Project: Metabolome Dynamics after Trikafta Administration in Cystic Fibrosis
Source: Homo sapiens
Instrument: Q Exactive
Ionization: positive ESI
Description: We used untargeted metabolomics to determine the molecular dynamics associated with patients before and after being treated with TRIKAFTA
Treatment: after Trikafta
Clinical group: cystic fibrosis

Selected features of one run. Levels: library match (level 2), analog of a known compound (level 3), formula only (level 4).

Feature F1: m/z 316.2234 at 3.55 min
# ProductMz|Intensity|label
69.070|3|
86.096|100|C5H12N+
199.181|34|C11H23N2O+ (C4H7NO3 lost)
203.142|3|
227.175|17|C12H23N2O2+ (C3H7NO2 lost)
What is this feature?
C15H30N3O4+; most likely C15H29N3O4 as [M+H]+. No structure assigned. (p = 1.00).
Structure candidates for C15H29N3O4 [M+H]+, most likely first: Ile-Ile-Ala, CCC(C)C(N)C(=O)NC(C(=O)NC(C)C(=O)O)C(C)CC (9%); Leu-Leu-Ala, CC(C)CC(N)C(=O)NC(CC(C)C)C(=O)NC(C)C(=O)O (6%); Ile-Leu-Ala, CCC(C)C(N)C(=O)NC(CC(C)C)C(=O)NC(C)C(=O)O (6%); Leu-Ile-Ala, CCC(C)C(NC(=O)C(N)CC(C)C)C(=O)NC(C)C(=O)O (5%); something else (74%)

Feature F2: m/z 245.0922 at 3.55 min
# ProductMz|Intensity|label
91.054|100|C7H7+ (C6H6N2O3 lost)
120.081|6|C8H10N+ (C5H3NO3 lost)
130.065|25|C9H8N+ (C4H5NO3 lost)
147.092|5|C9H11N2+ (C4H2O3 lost)
157.076|11|C10H9N2+ (C3H4O3 lost)
158.060|5|C10H8NO+ (C3H5NO2 lost)
175.087|35|C10H11N2O+ (C3H2O2 lost)
203.082|44|C11H11N2O2+ (C2H2O lost)
245.092|36|C13H13N2O3+ (precursor)
What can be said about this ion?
The ion is C13H13N2O3+. (p = 0.99)

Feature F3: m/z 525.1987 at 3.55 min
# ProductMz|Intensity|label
53.922|3|
70.065|7|C4H8N+
91.054|78|C7H7+
120.081|12|C8H10N+
130.065|31|C9H8N+
147.092|6|C9H11N2+
157.076|14|C10H9N2+
158.873|3|
162.950|3|
175.087|46|C10H11N2O+
203.081|58|C11H11N2O2+
245.092|100|C13H13N2O3+
263.103|84|C13H15N2O4+
What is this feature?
The ion is C26H29N4O8+. (p = 1.00)

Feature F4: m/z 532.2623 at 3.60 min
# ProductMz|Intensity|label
50.057|4|
55.972|3|
59.925|3|
60.045|5|C2H6NO+
70.065|100|C4H8N+
84.044|6|C4H6NO+
86.096|7|C5H12N+
95.903|3|
102.933|4|
122.059|3|
157.097|13|C7H13N2O2+
167.081|5|C8H11N2O2+
185.092|11|C8H13N2O3+
219.133|5|
237.135|4|
298.179|4|
316.186|40|C14H26N3O5+
Which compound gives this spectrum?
C22H38N5O10+; most likely C22H37N5O10 as [M+H]+. No structure assigned. (p = 0.98)

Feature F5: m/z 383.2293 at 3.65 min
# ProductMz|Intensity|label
70.065|100|C4H8N+
76.974|2|
121.027|3|
127.087|69|C6H11N2O+
131.982|3|
155.082|52|C7H11N2O2+
229.154|13|
251.110|2|
252.134|6|C12H18N3O3+ (C6H13NO2 lost)
286.021|2|
383.229|8|C18H31N4O5+ (precursor)
Identity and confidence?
C18H31N4O5+; most likely C18H30N4O5 as [M+H]+. No structure assigned. (p = 1.00).
Structure candidates for C18H30N4O5 [M+H]+, most likely first: CC(C)CC(NC(=O)C1CCCN1C(=O)C1CCCN1C(=O)CN)C(=O)O (in silico) (10%); CCC(C)C(NC(=O)C1CCCN1C(=O)C1CCCN1C(=O)CN)C(=O)O (in silico) (6%); something else (84%)

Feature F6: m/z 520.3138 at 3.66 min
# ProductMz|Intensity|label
70.065|100|C4H8N+
86.096|6|C5H12N+
98.060|16|C5H8NO+
113.023|3|
116.071|12|C5H10NO2+
126.055|12|C6H8NO2+
183.149|13|C10H19N2O+
195.113|7|C10H15N2O2+
211.144|7|C11H19N2O2+
213.123|46|C10H17N2O3+
308.198|4|C16H26N3O3+
310.176|70|C15H24N3O4+
520.309|5|C26H42N5O6+ (precursor)
What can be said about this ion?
C26H42N5O6+; most likely C26H41N5O6 as [M+H]+. No structure assigned. Likely class: Polypeptides. (p = 0.97).
Structure candidates for C26H41N5O6 [M+H]+, most likely first: CCC(C)C(N)C(=O)N1CCCC1C(=O)N1CCCC1C(=O)N1CCCC1C(=O)N1CCCC1C(=O)O (in silico) (12%); CC(C)CC(N)C(=O)N1CCCC1C(=O)N1CCCC1C(=O)N1CCCC1C(=O)N1CCCC1C(=O)O (in silico) (8%); something else (80%)

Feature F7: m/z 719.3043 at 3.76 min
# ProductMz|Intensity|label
57.054|2|
70.065|100|C4H8N+
86.096|2|
91.054|7|C7H7+
119.049|7|C8H7O+
127.087|19|C6H11N2O+
132.062|3|
136.076|63|C8H10NO+
143.139|2|
148.075|4|
155.082|11|C7H11N2O2+
156.001|3|
160.158|2|
177.224|2|
193.098|2|
233.127|4|
278.776|3|
279.134|46|C14H19N2O4+
313.944|2|
334.066|2|
336.154|16|
371.889|3|
371.945|2|
499.220|3|
556.233|3|
719.306|15|C36H43N6O10+ (precursor)
What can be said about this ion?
The ion is C36H43N6O10+. Likely class: Polypeptides. (p = 0.98)

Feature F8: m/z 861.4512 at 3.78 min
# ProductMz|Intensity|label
70.065|100|C4H8N+
72.023|7|
98.060|41|C5H8NO+
108.945|5|
113.919|6|
126.055|35|C6H8NO2+
167.118|9|C9H15N2O+
195.113|13|C10H15N2O2+
279.133|19|C14H19N2O4+
336.229|6|C18H30N3O3+
376.187|12|
438.812|7|
473.239|20|
667.344|24|C34H47N6O8+ (C10H14N2O2 lost)
796.578|7|
861.444|13|C44H61N8O10+ (precursor)
Which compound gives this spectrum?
C44H61N8O10+; most likely C44H60N8O10 as [M+H]+. No structure assigned. (p = 0.90).
Structure candidates for C44H60N8O10 [M+H]+, most likely first: O=C(O)C(Cc1ccc(O)cc1)NC(=O)C1CCCN1C(=O)C1CCCN1C(=O)C1CCCN1C(=O)C1CCCN1C(=O)C1CCCN1C(=O)C1CCCN1C(=O)C1CCCN1 (in silico) (22%); something else (78%)

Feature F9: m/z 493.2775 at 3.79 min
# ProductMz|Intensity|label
69.070|9|C5H9+
70.065|62|C4H8N+
86.096|100|C5H12N+
113.071|20|C5H9N2O+
114.055|6|C5H8NO2+
115.087|36|C5H11N2O+
120.081|38|C8H10N+
141.065|3|
143.117|3|
155.081|4|
166.086|24|C9H12NO2+
171.113|13|C8H15N2O2+
172.108|19|C7H14N3O2+
188.140|3|
198.087|4|
215.114|6|C8H15N4O3+
243.112|3|
266.150|10|C13H20N3O3+
283.177|4|C13H23N4O3+
285.192|10|C13H25N4O3+
289.118|4|C15H17N2O4+
306.144|14|
311.170|11|
323.170|5|
328.198|18|C14H26N5O4+ (C9H11NO2 lost)
357.142|2|
363.166|7|C17H23N4O5+ (C6H14N2O lost)
380.192|3|
450.272|7|C22H36N5O5+ (HNCO lost)
476.250|21|C23H34N5O6+ (NH3 lost)
493.277|8|C23H37N6O6+ (precursor)
What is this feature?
C23H37N6O6+; most likely C23H36N6O6 as [M+H]+. No structure assigned. (p = 1.00).
Structure candidates for C23H36N6O6 [M+H]+, most likely first: CCC(C)C(N)C(=O)NCC(=O)NC(CCCNC(N)=O)C(=O)NC(Cc1ccccc1)C(=O)O (in silico) (21%); something else (79%)

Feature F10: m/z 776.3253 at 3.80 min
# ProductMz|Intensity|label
70.065|100|C4H8N+
79.048|6|
79.951|6|
116.971|6|
127.087|21|C6H11N2O+
136.076|77|C8H10NO+
155.082|15|C7H11N2O2+
193.098|20|C10H13N2O2+
219.177|7|
223.016|6|
279.133|23|C14H19N2O4+
336.155|22|C16H22N3O5+
Annotation?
The ion is C38H46N7O11+. (p = 0.97)

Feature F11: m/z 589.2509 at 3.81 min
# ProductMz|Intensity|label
70.029|4|C3H4NO+
88.039|15|C3H6NO2+
91.054|12|C7H7+
103.054|4|
120.081|100|C8H10N+
121.065|8|C8H9O+
130.065|7|C9H8N+
131.049|3|
144.081|2|
163.075|3|
172.076|4|C11H10NO+
175.087|16|C10H11N2O+
180.102|34|C10H14NO2+
182.060|3|
190.086|3|
200.071|14|C12H10NO2+
217.097|3|
235.108|24|C12H15N2O3+
245.092|3|
260.091|7|C14H14NO4+
263.102|4|C13H15N2O4+
277.118|9|C14H17N2O4+
295.129|39|C14H19N2O5+
Best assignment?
The ion is C28H37N4O10+. (p = 1.00).
Structure candidates for C14H18N2O5 [2M+H]+, most likely first: Aspartame, COC(=O)C(Cc1ccccc1)NC(=O)C(N)CC(=O)O (30%); 3,5-diamino-5-benzyl-6-methoxy-4,6-dioxohexanoic acid, COC(=O)C(N)(Cc1ccccc1)C(=O)C(N)CC(=O)O (4%); something else (66%)

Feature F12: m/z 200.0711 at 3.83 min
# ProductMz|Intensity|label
55.018|2|
74.096|4|
77.039|2|
80.013|3|
91.054|4|C7H7+ (C5H3NO2 lost)
95.049|3|C6H7O+ (C6H3NO lost)
103.054|73|C8H7+ (C4H3NO2 lost)
104.049|8|C7H6N+ (C5H4O2 lost)
105.045|3|
115.054|7|C9H7+ (C3H3NO2 lost)
117.070|10|C9H9+ (C3HNO2 lost)
118.065|2|
127.054|2|
128.049|2|
128.062|10|C10H8+•
129.070|25|C10H9+ (C2HNO2 lost)
130.065|2|
143.072|2|
144.081|23|C10H10N+ (C2O2 lost)
145.065|14|C10H9O+ (C2HNO lost)
146.060|3|C9H8NO+ (C3H2O lost)
146.961|2|
154.065|32|C11H8N+ (CH2O2 lost)
155.049|2|
155.060|11|
157.065|32|C11H9O+ (HNCO lost)
158.060|1|
172.076|46|C11H10NO+ (CO lost)
173.060|2|
182.060|58|C12H8NO+ (H2O lost)
200.071|100|C12H10NO2+ (precursor)
Best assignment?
The ion is C12H10NO2+. (p = 0.99)

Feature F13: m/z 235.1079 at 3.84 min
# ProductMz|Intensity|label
70.029|2|
88.039|5|C3H6NO2+ (C9H9NO lost)
91.054|66|C7H7+ (C5H8N2O3 lost)
98.024|7|C4H4NO2+ (C8H11NO lost)
103.054|8|C8H7+ (C4H8N2O3 lost)
119.073|5|
120.081|100|C8H10N+ (C4H5NO3 lost)
130.065|63|C9H8N+ (C3H7NO3 lost)
144.081|19|C10H10N+ (C2H5NO3 lost)
172.076|11|C11H10NO+ (CH5NO2 lost)
175.087|48|C10H11N2O+ (C2H4O2 lost)
190.086|12|C11H12NO2+ (CH3NO lost)
217.097|6|C12H13N2O2+ (H2O lost)
218.081|4|C12H12NO3+ (NH3 lost)
235.107|25|C12H15N2O3+ (precursor)
Identity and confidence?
The ion is C12H15N2O3+. (p = 0.99) Co-elutes with F11, which gives this ion as a fragment: possibly formed in the source.

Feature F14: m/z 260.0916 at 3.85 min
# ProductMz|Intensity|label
91.054|4|
103.054|38|C8H7+ (C6H7NO4 lost)
117.070|2|
121.065|68|C8H9O+ (C6H5NO3 lost)
129.070|9|C10H9+ (C4H5NO4 lost)
131.049|15|C9H7O+ (C5H7NO3 lost)
135.080|6|C9H11O+ (C5H3NO3 lost)
144.081|8|C10H10N+ (C4H4O4 lost)
145.065|4|C10H9O+ (C4H5NO3 lost)
154.065|14|C11H8N+ (C3H6O4 lost)
157.065|14|C11H9O+ (C3H5NO3 lost)
163.076|9|C10H11O2+ (C4H3NO2 lost)
172.076|26|C11H10NO+ (C3H4O3 lost)
182.060|38|C12H8NO+ (C2H6O3 lost)
183.068|3|
200.071|100|C12H10NO2+ (C2H4O2 lost)
228.066|3|
242.080|3|
260.093|6|C14H14NO4+ (precursor)
Which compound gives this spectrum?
The ion is C14H14NO4+. (p = 1.00)

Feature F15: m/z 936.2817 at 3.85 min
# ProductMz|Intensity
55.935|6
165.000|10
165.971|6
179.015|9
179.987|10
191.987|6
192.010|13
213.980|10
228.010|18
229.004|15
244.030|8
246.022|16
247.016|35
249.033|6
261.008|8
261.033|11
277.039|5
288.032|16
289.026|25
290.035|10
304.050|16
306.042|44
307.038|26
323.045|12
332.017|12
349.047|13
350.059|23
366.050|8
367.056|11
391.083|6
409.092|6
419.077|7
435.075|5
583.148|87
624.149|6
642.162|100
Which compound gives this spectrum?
No annotation.

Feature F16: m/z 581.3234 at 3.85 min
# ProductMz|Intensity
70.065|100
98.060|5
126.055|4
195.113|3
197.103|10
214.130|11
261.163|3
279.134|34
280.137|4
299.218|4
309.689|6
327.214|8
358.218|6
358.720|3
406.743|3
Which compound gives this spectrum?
No confident match or formula.

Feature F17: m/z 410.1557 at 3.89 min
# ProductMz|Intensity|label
70.029|13|C3H4NO+
70.065|3|
74.024|4|C2H4NO2+
88.039|27|C3H6NO2+
91.054|2|
96.044|2|
103.054|3|
120.081|100|C8H10N+
121.065|4|C8H9O+
130.050|5|C5H8NO3+
139.050|2|
157.061|3|
158.045|6|C6H8NO4+
163.075|4|
175.087|3|
180.102|64|C10H14NO2+
185.055|10|C7H9N2O4+
203.066|4|C7H11N2O5+
231.061|10|C8H11N2O6+ (C10H13NO2 lost)
235.108|2|
314.114|3|
332.124|4|C16H18N3O5+ (C2H6O3 lost)
Annotation?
C18H24N3O8+; most likely C18H23N3O8 as [M+H]+. No structure assigned. (p = 0.97).
Structure candidates for C18H23N3O8 [M+H]+, most likely first: COC(=O)C(Cc1ccccc1)NC(=O)C(CC(=O)O)NC(=O)C(N)CC(=O)O (in silico) (23%); something else (77%)

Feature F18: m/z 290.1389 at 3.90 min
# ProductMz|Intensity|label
82.065|23|C5H8N+
91.054|8|C7H7+ (C9H13NO4 lost)
105.034|48|C7H5O+ benzoyl
114.993|5|
119.049|14|C8H7O+ (C8H13NO3 lost)
124.112|5|C8H14N+ (C8H6O4 lost)
145.132|5|
150.091|11|C9H12NO+ (C7H8O3 lost)
168.008|6|
168.102|100|C9H14NO2+ (*C1CC2CCC(C1C(=O)O)N2C)
178.021|6|
290.138|93|C16H20NO4+ (precursor)
What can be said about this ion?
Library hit: Benzoylecgonine; C16H19NO4; [M+H]+; C12CCC(C(C(=O)O)C(OC(=O)c3ccccc3)C1)N2C.
